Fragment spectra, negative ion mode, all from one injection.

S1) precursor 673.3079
**strong, > 25 %** 185.118,197.118,209.118,227.129,673.307 [C23H51FN4O15P- (precursor)]
**medium, 5–25 %** 59.014 [C2H3O2-],61.988,71.014 [C3H3O2-],195.103,253.093 [C9H17O8-]
Interpretation: The ion is best explained as C23H51FN4O15P-. Energy setting: 27.5.

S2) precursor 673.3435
**strong, > 25 %** 183.139 [C11H19O2-],673.343 [C33H53O14- (precursor)]
**medium, 5–25 %** 165.128 [C11H17O-],227.129 [C12H19O4-],463.218 [C21H35O11-],629.354 [C32H53O12- (CO2 lost)]
**weak, ≤ 5 %** 59.014 [C2H3O2-],184.142,209.118 [C12H17O3-],655.335 [C33H51O13- (H2O lost)]
Interpretation: Composition C33H53O14-; not identified further. Energy setting: 27.5.

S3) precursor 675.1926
**strong, > 25 %** 173.045 [C7H9O5-],337.093 [C16H17O8-]
**medium, 5–25 %** 93.035 [C6H5O-],119.050 [C8H7O-],163.040 [C9H7O3-],191.056 [C7H11O6-]
**weak, ≤ 5 %** 96.960,111.045 [C6H7O2-],137.025,155.034
Interpretation: Composition C32H35O16-; not identified further. Energy setting: 27.5.

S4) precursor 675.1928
**strong, > 25 %** 191.056 [C7H11O6-],327.087 [C18H15O6-]
**medium, 5–25 %** 85.029 [C4H5O2-],93.035 [C6H5O-],119.050 [C8H7O-],163.040 [C9H7O3-],173.046 [C7H9O5-]
**weak, ≤ 5 %** 143.050,265.087 [C17H13O3-],501.139
Interpretation: Ion C32H35O16-, likely [M-H]- of C32H36O16; structure open. Energy setting: 27.5.
Possible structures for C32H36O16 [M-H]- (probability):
0.15 O=C(OC1CC(O)(C(=O)O)CC(O)C1O)C1C(c2ccc(O)cc2)C(C(=O)OC2CC(O)(C(=O)O)CC(O)C2O)C1c1ccc(O)cc1 (in silico)
0.85 not listed

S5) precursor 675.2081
**strong, > 25 %** 125.024 [C6H5O3-],223.097 [C12H15O4-],289.072 [C15H13O6-],523.161 [C28H27O10-]
**medium, 5–25 %** 109.029 [C6H5O2-],137.025 [C7H5O3-],161.024 [C9H5O3-],179.071 [C10H11O3-],385.129 [C21H21O7-],505.150 [C28H25O9-]
Interpretation: Composition C36H35O13-; not identified further. Energy setting: 27.5.

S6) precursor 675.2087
**strong, > 25 %** 125.024 [C6H5O3-],223.097 [C12H15O4-],289.072 [C15H13O6-],523.161 [C28H27O10-]
**medium, 5–25 %** 109.030 [C6H5O2-],137.025 [C7H5O3-],161.024 [C9H5O3-],179.071 [C10H11O3-],385.129 [C21H21O7-],505.150 [C28H25O9-]
Interpretation: Composition C36H35O13-; not identified further. Energy setting: 27.5.

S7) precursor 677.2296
**strong, > 25 %** 135.045 [C8H7O2-],173.046 [C7H9O5-],179.035 [C9H7O4-],191.056 [C7H11O6-],323.135 [C13H23O9-],353.088 [C16H17O9-]
**medium, 5–25 %** 59.014 [C2H3O2-],71.014 [C3H3O2-],89.025 [C3H5O3-],93.035 [C6H5O-]
Interpretation: Formula only (level 4): ion C29H41O18-; adduct uncertain. Energy setting: 27.5.

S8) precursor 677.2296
**strong, > 25 %** 59.014 [C2H3O2-],135.045 [C8H7O2-],173.046 [C7H9O5-],179.035 [C9H7O4-],191.056 [C7H11O6-],323.135 [C13H23O9-],353.088 [C16H17O9-]
**medium, 5–25 %** 71.014 [C3H3O2-],89.025 [C3H5O3-],93.035 [C6H5O-]
Interpretation: The ion is best explained as C29H41O18-. Energy setting: 27.5.

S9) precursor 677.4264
**strong, > 25 %** 59.014 [C2H3O2-]
**medium, 5–25 %** 61.988,71.014 [C3H3O2-],85.030 [C4H5O2-],101.025 [C4H5O3-],113.025 [C5H5O3-],617.405 [C36H57O8- (C2H4O2 lost)],635.415,659.416 [C38H59O9- (H2O lost)],677.428 [C38H61O10- (precursor)]
Interpretation: Composition C38H61O10-; not identified further. Class: Prenol lipids. Energy setting: 27.5.

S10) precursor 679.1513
**strong, > 25 %** 134.037 [C8H6O2-•],191.056 [C7H11O6-],193.050 [C10H9O4-],325.056
**medium, 5–25 %** 59.014 [C2H3O2-],112.988 [C4HO4-],173.045 [C7H9O5-],226.064 [C14H10O3-•],255.103 [C16H15O3-],389.125 [C20H21O8-]
Interpretation: Composition C30H31O18-; not identified further. Energy setting: 27.5.

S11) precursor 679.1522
**strong, > 25 %** 134.037 [C8H6O2-•],191.056 [C7H11O6-],193.051 [C10H9O4-],226.064 [C14H10O3-•],227.071 [C14H11O3-],255.103 [C16H15O3-],389.124 [C20H21O8-]
**medium, 5–25 %** 149.009 [C4H5O6-],173.046 [C7H9O5-],505.136 [C24H25O12-]
Interpretation: Best ion formula, uncertain: C30H31O18-. Energy setting: 27.5.

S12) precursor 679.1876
**strong, > 25 %** 135.045 [C8H7O2-],173.045 [C7H9O5-],179.035 [C9H7O4-],191.056 [C7H11O6-],353.088 [C16H17O9-]
**medium, 5–25 %** 71.013 [C3H3O2-],85.029 [C4H5O2-],93.035 [C6H5O-],119.050 [C8H7O-],255.103 [C16H15O3-]
Interpretation: Ion C31H35O17-, likely [M-H]- of C31H36O17; structure open. Class: Organooxygen compounds. Energy setting: 27.5.

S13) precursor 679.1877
**strong, > 25 %** 191.056 [C7H11O6-],226.063 [C14H10O3-•],227.071 [C14H11O3-],255.103 [C16H15O3-],389.124 [C20H21O8-]
**medium, 5–25 %** 85.030 [C4H5O2-],135.045 [C8H7O2-],173.045 [C7H9O5-],487.124 [C24H23O11-],505.136 [C24H25O12-]
Interpretation: Ion C31H35O17-, likely [M-H]- of C31H36O17; structure open. Energy setting: 27.5.

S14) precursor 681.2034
**strong, > 25 %** 119.050 [C8H7O-],134.037 [C8H6O2-•],163.040 [C9H7O3-],193.050 [C10H9O4-],226.063 [C14H10O3-•],241.087 [C15H13O3-],313.108 [C18H17O5-],681.203 [C31H37O17- (precursor)]
**medium, 5–25 %** 177.056 [C10H9O3-],269.118 [C17H17O3-]
Interpretation: Ion C31H37O17-, likely [M-H]- of C31H38O17; structure open. Energy setting: 27.5.

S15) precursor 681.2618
**strong, > 25 %** 59.014 [C2H3O2-],71.014 [C3H3O2-],113.025 [C5H5O3-],267.072 [C9H15O9-],501.198 [C23H33O12-],681.260 [C29H45O18- (precursor)]
**medium, 5–25 %** 85.030 [C4H5O2-],89.024 [C3H5O3-],99.045 [C5H7O2-],189.128 [C13H17O-]
Interpretation: Composition C29H45O18-; not identified further. Energy setting: 27.5.

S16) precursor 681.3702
**strong, > 25 %** 681.370 [C32H57O15- (precursor)]
**medium, 5–25 %** 59.014 [C2H3O2-],61.988,71.014 [C3H3O2-],89.024 [C3H5O3-],101.024 [C4H5O3-],339.254 [C20H35O4-],357.263,501.307 [C26H45O9-],519.317 [C26H47O10-]
Interpretation: Composition C32H57O15-; not identified further. Energy setting: 27.5.

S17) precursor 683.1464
**strong, > 25 %** 88.988 [C2HO4-],293.046 [C17H9O5-],593.151 [C27H29O15- (C2H2O4 lost)]
**medium, 5–25 %** 59.014 [C2H3O2-],60.993 [CHO3-],191.057 [C7H11O6-],413.088 [C21H17O9-]
**weak, ≤ 5 %** 71.014,294.049,594.151
Interpretation: Composition C29H31O19-; not identified further. Energy setting: 27.5.

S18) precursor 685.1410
**strong, > 25 %** 121.030 [C7H5O2-],327.051 [C17H11O7-],447.093 [C21H19O11-]
**medium, 5–25 %** 71.014 [C3H3O2-],115.004 [C4H3O4-],133.030 [C8H5O2-],237.040 [C11H9O6-],297.040 [C16H9O6-],299.056 [C16H11O6-],357.062 [C18H13O8-]
Interpretation: Composition C32H29O17-; not identified further. Energy setting: 27.5.

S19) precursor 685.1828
**strong, > 25 %** 85.030 [C4H5O2-],87.009 [C3H3O3-],97.030 [C5H5O2-],113.025 [C5H5O3-],139.004,157.014 [C6H5O5-],175.025 [C6H7O6-],217.035 [C8H9O7-],303.072 [C12H15O9-],685.184 [C26H37O21- (precursor)]
Interpretation: Ion C26H37O21-, likely [M-H]- of C26H38O21; structure open. Class: Organooxygen compounds. Energy setting: 27.5.

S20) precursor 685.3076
**strong, > 25 %** 197.118 [C11H17O3-],225.113 [C12H17O4-],685.308 [C33H49O15- (precursor)]
**medium, 5–25 %** 59.014 [C2H3O2-],179.108 [C11H15O2-],181.123 [C11H17O2-],207.103 [C12H15O3-]
**weak, ≤ 5 %** 69.035 [C4H5O-],71.014 [C3H3O2-],97.030 [C5H5O2-]
Interpretation: Best ion formula, uncertain: C33H49O15-. Energy setting: 27.5.

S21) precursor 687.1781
**strong, > 25 %** 135.045 [C8H7O2-],173.046 [C7H9O5-],371.098 [C16H19O10-]
**medium, 5–25 %** 93.035 [C6H5O-]
**weak, ≤ 5 %** 137.025,153.056,174.048,191.056,197.046,341.087
Interpretation: Formula C29H36O19 ([M-H]-), rings plus double bonds: 12. No structure assigned. Energy setting: 27.5.

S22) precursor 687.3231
**strong, > 25 %** 183.139 [C11H19O2-],197.118 [C11H17O3-],209.118 [C12H17O3-],687.323 [C33H51O15- (precursor)]
**medium, 5–25 %** 59.014 [C2H3O2-],61.988,201.113 [C10H17O4-],223.134 [C13H19O3-],227.129 [C12H19O4-],241.144 [C13H21O4-]
Interpretation: Best ion formula, uncertain: C33H51O15-. Energy setting: 27.5.

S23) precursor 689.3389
**strong, > 25 %** 197.118 [C11H17O3-],657.312 [C32H49O14- (CH4O lost)],689.339 [C33H53O15- (precursor)]
**medium, 5–25 %** 59.014 [C2H3O2-],61.988,169.123 [C10H17O2-],179.108 [C11H15O2-],658.315
**weak, ≤ 5 %** 198.122,211.134 [C12H19O3-]
Interpretation: Level 4: C33H53O15-. Energy setting: 27.5.

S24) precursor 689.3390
**strong, > 25 %** 291.197 [C18H27O3-],397.135 [C15H25O12-]
**medium, 5–25 %** 59.014 [C2H3O2-],71.014 [C3H3O2-],89.024 [C3H5O3-],101.024 [C4H5O3-],111.082 [C7H11O-],211.134 [C12H19O3-],259.155 [C13H23O5-],415.146 [C15H27O13-]
Interpretation: Composition C33H53O15-; not identified further. Class: Fatty Acyls. Energy setting: 27.5.

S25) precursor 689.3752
**strong, > 25 %** 183.139 [C11H19O2-],197.118 [C11H17O3-],211.134 [C12H19O3-],273.171 [C14H25O5-],657.349 [C33H53O13- (CH4O lost)]
**medium, 5–25 %** 61.988,165.129 [C11H17O-],253.093 [C9H17O8-],658.354,689.375 [C34H57O14- (precursor)]
Interpretation: Composition C34H57O14-; not identified further. Energy setting: 27.5.

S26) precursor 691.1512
**strong, > 25 %** 93.035 [C6H5O-],135.045 [C8H7O2-],173.045 [C7H9O5-],179.035 [C9H7O4-],191.056 [C7H11O6-],255.103 [C16H15O3-],353.087 [C16H17O9-]
**medium, 5–25 %** 85.029 [C4H5O2-],343.082 [C18H15O7-],517.135 [C25H25O12-]
Interpretation: Ion C31H31O18-, likely [M-H]- of C31H32O18; structure open. Class: Organooxygen compounds. Energy setting: 27.5.

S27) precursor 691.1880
**strong, > 25 %** 93.035 [C6H5O-],135.045 [C8H7O2-],163.040 [C9H7O3-],173.045 [C7H9O5-],179.035 [C9H7O4-],191.056 [C7H11O6-],353.087 [C16H17O9-]
**medium, 5–25 %** 119.050 [C8H7O-],255.103 [C16H15O3-],691.188 [C32H35O17- (precursor)]
Interpretation: Ion C32H35O17-, likely [M-H]- of C32H36O17; structure open. Class: Organooxygen compounds. Energy setting: 27.5.

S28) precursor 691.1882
**strong, > 25 %** 173.045 [C7H9O5-],191.056 [C7H11O6-],255.103 [C16H15O3-]
**medium, 5–25 %** 93.035 [C6H5O-],96.960,135.045 [C8H7O2-],179.035 [C9H7O4-],343.082 [C18H15O7-],517.135 [C25H25O12-],691.187 [C32H35O17- (precursor)]
Interpretation: Ion C32H35O17-, likely [M-H]- of C32H36O17; structure open. Energy setting: 27.5.

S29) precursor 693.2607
**strong, > 25 %** 119.050 [C8H7O-],163.040 [C9H7O3-]
**medium, 5–25 %** 191.056 [C7H11O6-],325.092 [C15H17O8-]
**weak, ≤ 5 %** 120.054,164.044
Interpretation: Formula only (level 4): ion C30H45O18-; adduct uncertain. Energy setting: 27.5.

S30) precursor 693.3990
**strong, > 25 %** 78.959 [O3P-],152.996 [C3H6O5P-],165.129 [C11H17O-],183.139 [C11H19O2-],255.233 [C16H31O2-],693.398 [C34H62O12P- (precursor)]
**medium, 5–25 %** 171.007 [C3H8O6P-],227.129 [C12H19O4-],363.120,437.159 [C18H30O10P-]
Interpretation: Composition C34H62O12P-; not identified further. Class: Glycerophospholipids. Energy setting: 27.5.

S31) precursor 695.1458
**strong, > 25 %** 293.046 [C17H9O5-],339.050,369.061 [C19H13O8-],399.072 [C20H15O9-],489.103,531.114 [C25H23O13-],563.140,609.146 [C27H29O16- (C3H2O3 lost)],651.157 [C29H31O17- (CO2 lost)]
**medium, 5–25 %** 133.030 [C8H5O2-]
Interpretation: Ion C30H31O19-, likely [M-H]- of C30H32O19; structure open. Class: Flavonoids. Energy setting: 27.5.
Possible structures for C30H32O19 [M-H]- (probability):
0.10 O=C(O)CC(=O)OCC1OC(c2c(O)c(C3OC(CO)C(O)C(O)C3O)c3oc(-c4ccc(O)c(O)c4)cc(=O)c3c2O)C(O)C(O)C1O
0.03 O=C(O)CC(=O)OCC1OC(c2c(O)c(C3OC(CO)C(O)C(O)C3O)c(O)c3c(=O)cc(-c4ccc(O)c(O)c4)oc23)C(O)C(O)C1O (in silico)
0.87 not listed

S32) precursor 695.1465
**strong, > 25 %** 133.030 [C8H5O2-],293.045 [C17H9O5-],339.051 [C18H11O7-],369.061 [C19H13O8-],399.072 [C20H15O9-],489.104 [C23H21O12-],531.114 [C25H23O13-],563.141 [C26H27O14-],609.146 [C27H29O16- (C3H2O3 lost)],651.157 [C29H31O17- (CO2 lost)]
Interpretation: Ion C30H31O19-, likely [M-H]- of C30H32O19; structure open. Class: Flavonoids. Energy setting: 27.5.
Possible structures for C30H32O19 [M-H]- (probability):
0.10 O=C(O)CC(=O)OCC1OC(c2c(O)c(C3OC(CO)C(O)C(O)C3O)c3oc(-c4ccc(O)c(O)c4)cc(=O)c3c2O)C(O)C(O)C1O
0.03 O=C(O)CC(=O)OCC1OC(c2c(O)c(C3OC(CO)C(O)C(O)C3O)c(O)c3c(=O)cc(-c4ccc(O)c(O)c4)oc23)C(O)C(O)C1O (in silico)
0.87 not listed

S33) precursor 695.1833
**strong, > 25 %** 93.035 [C6H5O-],116.929,135.045 [C8H7O2-],173.046 [C7H9O5-],179.035 [C9H7O4-],191.056 [C7H11O6-],353.088 [C16H17O9-]
**medium, 5–25 %** 85.030 [C4H5O2-],109.030 [C6H5O2-],354.090
Interpretation: Ion C31H35O18-, likely [M-H]- of C31H36O18; structure open. Energy setting: 27.5.

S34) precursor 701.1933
**strong, > 25 %** 135.045 [C8H7O2-],173.046 [C7H9O5-],371.098 [C16H19O10-]
**medium, 5–25 %** 93.035 [C6H5O-],123.045 [C7H7O2-],153.056 [C8H9O3-],191.056 [C7H11O6-],197.045 [C9H9O5-],341.088 [C15H17O9-],359.099 [C15H19O10-]
Interpretation: Best ion formula, uncertain: C30H37O19-. Energy setting: 27.5.

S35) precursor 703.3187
**strong, > 25 %** 61.988,197.118 [C11H17O3-],225.113 [C12H17O4-],685.309 [C33H49O15- (H2O lost)],703.316 [C33H51O16- (precursor)]
**medium, 5–25 %** 59.014 [C2H3O2-],71.014 [C3H3O2-],99.009 [C4H3O3-],171.102 [C9H15O3-],207.103 [C12H15O3-]
Interpretation: Composition C33H51O16-; not identified further. Energy setting: 27.5.

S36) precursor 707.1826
**strong, > 25 %** 173.045 [C7H9O5-],191.056 [C7H11O6-]
**medium, 5–25 %** 93.035 [C6H5O-],135.045 [C8H7O2-],242.058 [C14H10O4-•],243.066 [C14H11O4-],271.097 [C16H15O4-],359.077 [C18H15O8-],533.130 [C25H25O13-],707.182 [C32H35O18- (precursor)]
Interpretation: Ion C32H35O18-, likely [M-H]- of C32H36O18; structure open. Energy setting: 27.5.
Possible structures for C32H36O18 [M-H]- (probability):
0.11 O=C(OC1CC(O)(C(=O)O)CC(O)C1O)C1C(C(=O)OC2CC(O)(C(=O)O)CC(O)C2O)C(c2ccc(O)c(O)c2)C1c1ccc(O)c(O)c1
0.03 O=C(OC1CC(O)(C(=O)O)CC(O)C1O)C1C(c2ccc(O)c(O)c2)C(C(=O)OC2CC(O)(C(=O)O)CC(O)C2O)C1c1ccc(O)c(O)c1 (in silico)
0.86 not listed

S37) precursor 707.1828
**strong, > 25 %** 93.035 [C6H5O-],135.045 [C8H7O2-],173.046 [C7H9O5-],179.035 [C9H7O4-],191.056 [C7H11O6-],353.088 [C16H17O9-]
**medium, 5–25 %** 242.058 [C14H10O4-•],271.098 [C16H15O4-],359.077 [C18H15O8-],533.130 [C25H25O13-]
Interpretation: Composition C32H35O18-; not identified further. Class: Organooxygen compounds. Energy setting: 27.5.

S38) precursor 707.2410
**strong, > 25 %** 57.035 [C3H5O-],59.014 [C2H3O2-],71.014 [C3H3O2-],75.009 [C2H3O3-],99.045 [C5H7O2-],101.024 [C4H5O3-],125.024 [C6H5O3-],165.041 [C5H9O6-],415.161 [C19H27O10-],707.241 [C30H43O19- (precursor)]
Interpretation: Best ion formula, uncertain: C30H43O19-. Energy setting: 27.5.

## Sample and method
Study organism: Tamarindus indica
Acquired on: Q Exactive
Study: Reference metabolome of Tamarindus indica, several tissues, redundant spectra removed
